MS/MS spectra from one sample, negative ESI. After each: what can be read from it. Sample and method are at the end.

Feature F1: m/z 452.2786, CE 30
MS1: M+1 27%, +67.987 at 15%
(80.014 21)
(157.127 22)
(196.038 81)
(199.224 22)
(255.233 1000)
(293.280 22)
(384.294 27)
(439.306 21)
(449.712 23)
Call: LPE 16:0, C21H44NO7P, [M-H]-; lysophosphatidylethanolamine by its class-specific fragments. tR 223 s.
Assigned peaks: 255.233 C16H31O2-; 196.038 C5H11NO5P-

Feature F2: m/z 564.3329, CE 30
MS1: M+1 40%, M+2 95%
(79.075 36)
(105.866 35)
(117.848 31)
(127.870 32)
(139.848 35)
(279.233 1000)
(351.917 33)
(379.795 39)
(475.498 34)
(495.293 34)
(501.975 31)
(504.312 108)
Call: Level 3: LPC 18:2 | C26H50NO7P | [M+HCOO]-. tR 223 s.
Assigned peaks: 504.312 C25H47NO7P- (C2H4O2 lost); 279.233 C18H31O2-

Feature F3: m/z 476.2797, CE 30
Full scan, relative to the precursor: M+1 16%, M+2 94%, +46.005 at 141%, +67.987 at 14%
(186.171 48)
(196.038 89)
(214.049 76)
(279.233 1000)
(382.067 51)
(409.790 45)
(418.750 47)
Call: LPE 18:2, C23H44NO7P, [M-H]-; lysophosphatidylethanolamine by its class-specific fragments. tR 223 s.
Assigned peaks: 279.233 C18H31O2-; 214.049 C5H13NO6P-; 196.038 C5H11NO5P-

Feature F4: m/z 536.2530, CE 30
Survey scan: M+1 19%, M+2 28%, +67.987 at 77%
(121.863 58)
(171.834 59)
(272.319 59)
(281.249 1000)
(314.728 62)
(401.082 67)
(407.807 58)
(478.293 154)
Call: Unknown. tR 224 s.

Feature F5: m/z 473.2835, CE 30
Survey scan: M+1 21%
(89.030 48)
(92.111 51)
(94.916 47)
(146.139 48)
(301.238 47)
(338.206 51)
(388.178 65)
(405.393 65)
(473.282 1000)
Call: Unknown. tR 224 s.

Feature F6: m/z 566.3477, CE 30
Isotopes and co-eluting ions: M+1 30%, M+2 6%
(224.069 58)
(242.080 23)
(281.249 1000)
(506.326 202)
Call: Ion C27H53NO9P-, likely [M+HCOO]- of C26H52NO7P; structure open. Confidence 0.99. tR 224 s.
Assigned peaks: 506.326 C25H49NO7P- (C2H4O2 lost); 281.249 C18H33O2-; 224.069 C7H15NO5P-

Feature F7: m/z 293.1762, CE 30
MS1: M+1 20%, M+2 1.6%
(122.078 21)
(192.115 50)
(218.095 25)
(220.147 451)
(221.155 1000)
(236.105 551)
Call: Level 4: C17H25O4-. tR 225 s.
Assigned peaks: 236.105 C13H16O4-•; 221.155 C14H21O2- (C3H4O2 lost); 220.147 C14H20O2-•

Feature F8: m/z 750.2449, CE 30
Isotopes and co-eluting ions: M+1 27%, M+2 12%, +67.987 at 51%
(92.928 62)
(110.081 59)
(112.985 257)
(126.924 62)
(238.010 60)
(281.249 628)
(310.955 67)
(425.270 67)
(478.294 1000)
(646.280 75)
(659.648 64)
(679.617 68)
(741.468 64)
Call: No annotation. tR 225 s.

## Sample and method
Organism or sample type: Helicoverpa armigera
Instrument: Thermo Fusion Tribrid Orbitrap
Study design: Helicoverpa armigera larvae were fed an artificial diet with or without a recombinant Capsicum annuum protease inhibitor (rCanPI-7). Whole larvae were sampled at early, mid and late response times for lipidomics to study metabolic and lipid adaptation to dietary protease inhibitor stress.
Treatment: artificial diet (control)
Time: mid response (12-24 h)
Method: negative mode
Medium: artificial diet
Material: whole larvae
Title: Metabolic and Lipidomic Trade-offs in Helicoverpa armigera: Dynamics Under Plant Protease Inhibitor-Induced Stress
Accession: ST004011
